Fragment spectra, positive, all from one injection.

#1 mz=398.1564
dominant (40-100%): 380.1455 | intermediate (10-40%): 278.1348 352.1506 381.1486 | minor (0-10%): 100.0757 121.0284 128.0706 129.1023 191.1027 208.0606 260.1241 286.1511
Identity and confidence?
Main product ions: 380.1455 C17H22N3O7+, 278.1348 C10H20N3O6+. Likely formula C17H23N3O8 ([M+H]+, ion C17H24N3O8+). Likely class: Carboxylic acids and derivatives. Estimated probability 0.94. RT 99 s.

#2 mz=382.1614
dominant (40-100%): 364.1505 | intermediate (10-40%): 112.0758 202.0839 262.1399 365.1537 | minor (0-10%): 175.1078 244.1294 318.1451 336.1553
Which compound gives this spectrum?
Fragments: 364.1505 C17H22N3O6+, 262.1399 C10H20N3O5+, 112.0758 C6H10NO+. Likely formula C17H23N3O7 ([M+H]+, ion C17H24N3O7+). Estimated probability 0.96. RT 103 s.

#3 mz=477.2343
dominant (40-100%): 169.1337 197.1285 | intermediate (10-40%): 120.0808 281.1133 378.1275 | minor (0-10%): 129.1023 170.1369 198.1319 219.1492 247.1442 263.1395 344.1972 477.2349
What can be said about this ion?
Fragment formulas: 378.1275 C17H20N3O7+, 281.1133 C13H17N2O5+, 247.1442 C14H19N2O2+, 197.1285 C10H17N2O2+, 169.1337 C9H17N2O+, 120.0808 C8H10N+. Likely formula C23H32N4O7 ([M+H]+, ion C23H33N4O7+). Likely class: Polypeptides. Estimated probability 1.00. RT 131 s.
Candidates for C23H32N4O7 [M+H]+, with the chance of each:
- 0.17 CC(C)C(NC(=O)C1CCCN1)C(=O)NC(Cc1ccccc1)C(=O)NC(CC(=O)O)C(=O)O (in silico)
- 0.83 not listed

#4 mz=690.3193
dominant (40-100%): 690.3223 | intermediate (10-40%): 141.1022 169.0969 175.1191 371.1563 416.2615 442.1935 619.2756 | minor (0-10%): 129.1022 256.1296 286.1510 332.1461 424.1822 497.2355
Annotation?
Assigned ions: 619.2756 C34H37F2N4O5+, 175.1191 C6H15N4O2+. Formula only (level 4): C36H41F2N7O5, [M+H]+. RT 134 s.

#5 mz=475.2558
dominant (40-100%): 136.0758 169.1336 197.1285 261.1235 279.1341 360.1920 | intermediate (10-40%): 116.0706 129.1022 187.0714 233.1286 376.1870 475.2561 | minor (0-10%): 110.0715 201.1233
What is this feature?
Assigned ions: 360.1920 C19H26N3O4+, 279.1341 C14H19N2O4+, 261.1235 C14H17N2O3+, 197.1285 C10H17N2O2+, 169.1336 C9H17N2O+, 136.0758 C8H10NO+. Likely formula C24H34N4O6 ([M+H]+, ion C24H35N4O6+). Likely class: Polypeptides. Estimated probability 0.97. RT 135 s.
Candidates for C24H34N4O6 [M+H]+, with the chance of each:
- 0.23 CC(C)C(N)C(=O)N1CCCC1C(=O)NC(Cc1ccc(O)cc1)C(=O)N1CCCC1C(=O)O (in silico)
- 0.77 not listed

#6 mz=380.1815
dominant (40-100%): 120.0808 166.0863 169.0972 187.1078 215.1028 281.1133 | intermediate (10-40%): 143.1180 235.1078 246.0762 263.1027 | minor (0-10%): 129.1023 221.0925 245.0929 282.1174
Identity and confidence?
Fragments: 281.1133 C13H17N2O5+, 215.1028 C9H15N2O4+, 187.1078 C8H15N2O3+, 166.0863 C9H12NO2+. Likely formula C18H25N3O6 ([M+H]+, ion C18H26N3O6+). Estimated probability 1.00. RT 137 s.
Candidates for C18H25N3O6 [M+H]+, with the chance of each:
- 0.43 Val-Asp-Phe, CC(C)C(N)C(=O)NC(CC(=O)O)C(=O)NC(Cc1ccccc1)C(=O)O
- 0.57 not listed

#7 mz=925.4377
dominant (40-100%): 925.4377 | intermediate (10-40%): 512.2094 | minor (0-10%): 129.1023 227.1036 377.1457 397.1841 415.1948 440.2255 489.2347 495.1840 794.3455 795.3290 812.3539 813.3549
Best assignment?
No confident match or formula. RT 137 s.

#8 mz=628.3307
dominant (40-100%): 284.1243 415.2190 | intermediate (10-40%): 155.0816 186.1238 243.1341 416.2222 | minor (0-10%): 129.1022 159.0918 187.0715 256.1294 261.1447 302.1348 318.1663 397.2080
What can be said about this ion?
Fragment formulas: 415.2190 C18H31N4O7+, 155.0816 C7H11N2O2+. Likely formula C27H45N7O10 ([M+H]+, ion C27H46N7O10+). Estimated probability 0.97. RT 141 s.
Candidates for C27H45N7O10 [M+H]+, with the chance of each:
- 0.08 CCC(C)C(NC(=O)C(CCC(=O)O)NC(=O)CNC(=O)C1CCCN1C(=O)C(NC(=O)C(N)CC(N)=O)C(C)C)C(=O)O (in silico)
- 0.03 CC(C)CC(NC(=O)C(CCC(=O)O)NC(=O)CNC(=O)C1CCCN1C(=O)C(NC(=O)C(N)CC(N)=O)C(C)C)C(=O)O (in silico)
- 0.89 not listed

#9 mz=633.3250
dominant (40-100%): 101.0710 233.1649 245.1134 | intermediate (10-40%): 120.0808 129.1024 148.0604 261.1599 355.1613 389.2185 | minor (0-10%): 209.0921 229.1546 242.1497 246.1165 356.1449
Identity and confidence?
Peaks explained: 261.1599 C15H21N2O2+, 233.1649 C14H21N2O+, 120.0808 C8H10N+, 101.0710 C4H9N2O+. Likely formula C30H44N6O9 ([M+H]+, ion C30H45N6O9+). Likely class: Polypeptides. Estimated probability 0.97. RT 141 s.
Candidates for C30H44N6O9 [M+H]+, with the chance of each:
- 0.10 CC(C)CC(NC(=O)C(N)Cc1ccccc1)C(=O)NC(CCC(N)=O)C(=O)N1CCCC1C(=O)NC(CCC(=O)O)C(=O)O (in silico)
- 0.03 CCC(C)C(NC(=O)C(N)Cc1ccccc1)C(=O)NC(CCC(N)=O)C(=O)N1CCCC1C(=O)NC(CCC(=O)O)C(=O)O (in silico)
- 0.87 not listed

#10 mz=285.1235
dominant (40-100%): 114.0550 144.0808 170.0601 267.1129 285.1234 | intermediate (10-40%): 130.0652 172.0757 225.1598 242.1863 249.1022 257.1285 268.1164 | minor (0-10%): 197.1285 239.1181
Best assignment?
Fragment formulas: 267.1129 C16H15N2O2+, 170.0601 C11H8NO+, 144.0808 C10H10N+, 114.0550 C5H8NO2+. Ion formula C16H17N2O3+; adduct and structure open. Estimated probability 1.00. RT 142 s.

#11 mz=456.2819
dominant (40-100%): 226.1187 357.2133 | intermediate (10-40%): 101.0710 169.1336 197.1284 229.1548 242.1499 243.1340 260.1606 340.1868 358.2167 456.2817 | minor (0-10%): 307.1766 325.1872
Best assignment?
Peaks explained: 357.2133 C16H29N4O5+, 226.1187 C10H16N3O3+, 197.1284 C10H17N2O2+. Likely formula C21H37N5O6 ([M+H]+, ion C21H38N5O6+). Estimated probability 0.98. RT 146 s.
Candidates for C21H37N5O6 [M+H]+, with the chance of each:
- 0.15 CC(C)CC(NC(=O)C(CCC(N)=O)NC(=O)C1CCCN1C(=O)C(N)C(C)C)C(=O)O (in silico)
- 0.05 CCC(C)C(NC(=O)C(CCC(N)=O)NC(=O)C1CCCN1C(=O)C(N)C(C)C)C(=O)O (in silico)
- 0.80 not listed

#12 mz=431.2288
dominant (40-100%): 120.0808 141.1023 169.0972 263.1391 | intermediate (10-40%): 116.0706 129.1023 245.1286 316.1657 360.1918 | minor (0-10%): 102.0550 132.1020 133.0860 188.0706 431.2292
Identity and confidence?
Likely formula C22H30N4O5 ([M+H]+, ion C22H31N4O5+). Likely class: Polypeptides. Estimated probability 0.97. RT 147 s.
Candidates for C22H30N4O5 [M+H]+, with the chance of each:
- 0.22 CC(N)C(=O)N1CCCC1C(=O)NC(Cc1ccccc1)C(=O)N1CCCC1C(=O)O (in silico)
- 0.78 not listed

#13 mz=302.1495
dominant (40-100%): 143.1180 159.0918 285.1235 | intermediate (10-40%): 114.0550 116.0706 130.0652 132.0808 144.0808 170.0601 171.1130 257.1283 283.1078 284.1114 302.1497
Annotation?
Peaks explained: 285.1235 C16H17N2O3+, 170.0601 C11H8NO+, 159.0918 C10H11N2+, 144.0808 C10H10N+, 143.1180 C7H15N2O+, 116.0706 C5H10NO2+. Ion formula C16H20N3O3+; adduct and structure open. Likely class: Carboxylic acids and derivatives. Possibly formed in the source. Estimated probability 1.00. RT 148 s.

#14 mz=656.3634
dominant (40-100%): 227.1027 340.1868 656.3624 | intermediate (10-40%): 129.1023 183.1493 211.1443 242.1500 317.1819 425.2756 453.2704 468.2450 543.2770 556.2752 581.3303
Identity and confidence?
Fragment formulas: 468.2450 C21H34N5O7+, 211.1443 C11H19N2O2+. Likely formula C29H49N7O10 ([M+H]+, ion C29H50N7O10+). Estimated probability 0.91. RT 155 s.

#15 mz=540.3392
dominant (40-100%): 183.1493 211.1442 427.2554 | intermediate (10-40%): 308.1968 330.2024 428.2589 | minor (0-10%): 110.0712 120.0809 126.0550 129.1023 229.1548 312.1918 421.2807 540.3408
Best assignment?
Assigned ions: 427.2554 C20H35N4O6+, 211.1442 C11H19N2O2+, 183.1493 C10H19N2O+. Likely formula C26H45N5O7 ([M+H]+, ion C26H46N5O7+). Likely class: Polypeptides. Estimated probability 0.96. RT 157 s.
Candidates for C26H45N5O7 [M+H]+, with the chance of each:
- 0.46 CCC(C)C(N)C(=O)N1CCCC1C(=O)N1CCCC1C(=O)NC(CC(C)C)C(=O)NC(C(=O)O)C(C)O
- 0.04 CCC(C)C(N)C(=O)N1CCCC1C(=O)N1CCCC1C(=O)NC(C(=O)NC(C(=O)O)C(C)O)C(C)CC (in silico)
- 0.03 CC(C)CC(N)C(=O)N1CCCC1C(=O)N1CCCC1C(=O)NC(CC(C)C)C(=O)NC(C(=O)O)C(C)O (in silico)
- 0.47 not listed

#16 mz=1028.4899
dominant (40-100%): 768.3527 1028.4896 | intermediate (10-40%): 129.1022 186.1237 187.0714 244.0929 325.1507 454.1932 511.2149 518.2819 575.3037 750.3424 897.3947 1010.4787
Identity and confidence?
Not annotated. RT 158 s.

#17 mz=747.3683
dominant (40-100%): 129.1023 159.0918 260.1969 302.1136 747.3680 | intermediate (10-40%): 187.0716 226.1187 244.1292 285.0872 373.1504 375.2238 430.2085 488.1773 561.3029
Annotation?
Fragments: 488.1773 C22H26N5O8+, 260.1969 C12H26N3O3+, 226.1187 C10H16N3O3+, 187.0716 C7H11N2O4+, 159.0918 C10H11N2+, 129.1023 C6H13N2O+. Likely formula C34H50N8O11 ([M+H]+, ion C34H51N8O11+). Likely class: Polypeptides. Estimated probability 0.94. RT 164 s.

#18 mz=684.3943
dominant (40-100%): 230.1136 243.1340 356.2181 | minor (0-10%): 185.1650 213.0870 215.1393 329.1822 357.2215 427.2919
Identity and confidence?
Assigned ions: 215.1393 C10H19N2O3+, 213.0870 C9H13N2O4+, 185.1650 C10H21N2O+. Likely formula C31H53N7O10 ([M+H]+, ion C31H54N7O10+). Estimated probability 0.93. RT 167 s.

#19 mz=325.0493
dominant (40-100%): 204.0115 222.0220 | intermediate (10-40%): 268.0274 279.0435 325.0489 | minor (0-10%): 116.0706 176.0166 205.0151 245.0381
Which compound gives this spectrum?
Assigned ions: 222.0220 C10H8NO3S+, 204.0115 C10H6NO2S+. Likely formula C13H12N2O6S ([M+H]+, ion C13H13N2O6S+). Likely class: Carboxylic acids and derivatives. Estimated probability 0.95. RT 171 s.

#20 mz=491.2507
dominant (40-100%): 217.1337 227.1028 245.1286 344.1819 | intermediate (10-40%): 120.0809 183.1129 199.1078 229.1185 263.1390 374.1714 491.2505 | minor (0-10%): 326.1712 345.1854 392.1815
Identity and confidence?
Fragments: 374.1714 C19H24N3O5+, 344.1819 C15H26N3O6+, 245.1286 C14H17N2O2+, 229.1185 C10H17N2O4+, 227.1028 C10H15N2O4+, 217.1337 C13H17N2O+. Likely formula C24H34N4O7 ([M+H]+, ion C24H35N4O7+). Likely class: Polypeptides. Estimated probability 0.98. RT 174 s.
Candidates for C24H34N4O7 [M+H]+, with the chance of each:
- 0.23 CC(C)C(NC(=O)C(CCC(=O)O)NC(=O)C1CCCN1C(=O)C(N)Cc1ccccc1)C(=O)O (in silico)
- 0.77 not listed

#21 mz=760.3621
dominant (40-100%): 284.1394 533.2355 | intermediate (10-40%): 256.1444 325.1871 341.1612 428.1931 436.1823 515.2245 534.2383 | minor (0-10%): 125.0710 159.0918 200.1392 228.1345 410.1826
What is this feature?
Fragment formulas: 284.1394 C16H18N3O2+, 256.1444 C15H18N3O+. Likely formula C34H49N9O11 ([M+H]+, ion C34H50N9O11+). Likely class: Polypeptides. Estimated probability 0.97. RT 177 s.

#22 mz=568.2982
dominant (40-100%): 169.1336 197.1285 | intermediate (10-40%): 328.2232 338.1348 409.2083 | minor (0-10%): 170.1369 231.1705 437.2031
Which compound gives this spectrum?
Likely formula C26H41N5O9 ([M+H]+, ion C26H42N5O9+). Estimated probability 0.98. RT 181 s.
Candidates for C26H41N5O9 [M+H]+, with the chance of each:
- 0.08 CC(C)CC(NC(=O)C(NC(=O)C1CCCN1C(=O)C(CCC(=O)O)NC(=O)C1CCC(=O)N1)C(C)C)C(=O)O (in silico)
- 0.03 CCC(C)C(NC(=O)C(NC(=O)C1CCCN1C(=O)C(CCC(=O)O)NC(=O)C1CCC(=O)N1)C(C)C)C(=O)O (in silico)
- 0.89 not listed

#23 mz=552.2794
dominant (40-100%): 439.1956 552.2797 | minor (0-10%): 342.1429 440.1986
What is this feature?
Likely formula C27H39N5O6 ([M+Na]+, ion C27H39N5NaO6+). Likely class: Polypeptides. Estimated probability 0.98. RT 206 s.
Candidates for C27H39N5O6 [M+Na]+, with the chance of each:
- 0.48 CCC(C)C(NC(=O)C1CCCN1C(=O)C(Cc1ccccc1)NC(=O)C1CCCN1C(=O)CN)C(=O)O
- 0.11 CC(C)CC(NC(=O)C1CCCN1C(=O)C(Cc1ccccc1)NC(=O)C1CCCN1C(=O)CN)C(=O)O
- 0.41 not listed

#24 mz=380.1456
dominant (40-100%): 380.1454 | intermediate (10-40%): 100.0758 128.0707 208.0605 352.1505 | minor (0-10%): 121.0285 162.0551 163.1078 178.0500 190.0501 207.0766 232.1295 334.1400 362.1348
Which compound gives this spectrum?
Fragments: 352.1505 C16H22N3O6+, 208.0605 C10H10NO4+, 178.0500 C9H8NO3+, 162.0551 C9H8NO2+, 128.0707 C6H10NO2+, 100.0758 C5H10NO+. Likely formula C17H21N3O7 ([M+H]+, ion C17H22N3O7+). Estimated probability 0.88. RT 214 s.
Candidates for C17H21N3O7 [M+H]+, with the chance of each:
- 0.10 O=CN(O)CCCCC(NC(=O)C1COC(c2ccccc2O)=N1)C(=O)O (in silico)
- 0.90 not listed

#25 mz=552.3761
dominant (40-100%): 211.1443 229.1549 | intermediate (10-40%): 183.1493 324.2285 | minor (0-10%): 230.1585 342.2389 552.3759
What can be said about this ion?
Assigned ions: 229.1549 C11H21N2O3+, 211.1443 C11H19N2O2+. Likely formula C28H49N5O6 ([M+H]+, ion C28H50N5O6+). Likely class: Carboxylic acids and derivatives. Estimated probability 0.98. RT 229 s.
Candidates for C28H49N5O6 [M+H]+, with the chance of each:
- 0.33 CC(C)CC(N)C(=O)N1CCCC1C(=O)NC(CC(C)C)C(=O)N1CCCC1C(=O)NC(CC(C)C)C(=O)O
- 0.10 CCC(C)C(N)C(=O)N1CCCC1C(=O)NC(C(=O)N1CCCC1C(=O)NC(C(=O)O)C(C)CC)C(C)CC (in silico)
- 0.57 not listed

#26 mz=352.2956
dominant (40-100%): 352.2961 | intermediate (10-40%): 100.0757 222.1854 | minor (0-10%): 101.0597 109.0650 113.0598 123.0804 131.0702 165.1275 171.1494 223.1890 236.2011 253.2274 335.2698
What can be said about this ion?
Peaks explained: 222.1854 C14H24NO+, 100.0757 C5H10NO+. Likely formula C20H37N3O2 ([M+H]+, ion C20H38N3O2+). Estimated probability 0.93. RT 283 s.

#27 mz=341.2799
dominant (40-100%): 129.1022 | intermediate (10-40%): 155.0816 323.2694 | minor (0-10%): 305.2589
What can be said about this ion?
Fragment formulas: 323.2694 C19H35N2O2+, 305.2589 C19H33N2O+, 155.0816 C7H11N2O2+, 129.1022 C6H13N2O+. Likely formula C19H36N2O3 ([M+H]+, ion C19H37N2O3+). Estimated probability 0.84. RT 389 s.
Candidates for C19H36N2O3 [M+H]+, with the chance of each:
- 0.10 CCCCCCCCCC(O)C(C)C(=O)NC1CCCCNC1=O (in silico)
- 0.90 not listed

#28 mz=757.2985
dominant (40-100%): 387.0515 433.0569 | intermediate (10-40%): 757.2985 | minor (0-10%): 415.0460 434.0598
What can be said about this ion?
No annotation. RT 448 s.

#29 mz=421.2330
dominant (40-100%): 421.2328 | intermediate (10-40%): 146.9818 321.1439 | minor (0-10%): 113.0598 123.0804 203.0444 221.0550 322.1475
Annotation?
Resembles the [M+Na]+ spectrum of a known compound (CCCCOCCOP(=O)(OCCOCCCC)OCCOCCC(C)O, m/z 437.2275); the precursor differs by -O. (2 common, 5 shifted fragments) Likely C18H39O7P, observed as [M+Na]+. The formula is firmer than the structure. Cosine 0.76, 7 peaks. RT 448 s.

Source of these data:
Sample origin: Streptomyces sp.
Instrument: Q Exactive
Study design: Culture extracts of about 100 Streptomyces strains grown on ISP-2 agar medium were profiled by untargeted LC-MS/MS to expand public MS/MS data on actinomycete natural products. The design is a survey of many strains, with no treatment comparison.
Sample metadata: extract: methanol; medium: ISP-2 agar; material: culture extract; method: C18 reversed phase, positive mode DDA, Q Exactive; time: 14 days
Dataset: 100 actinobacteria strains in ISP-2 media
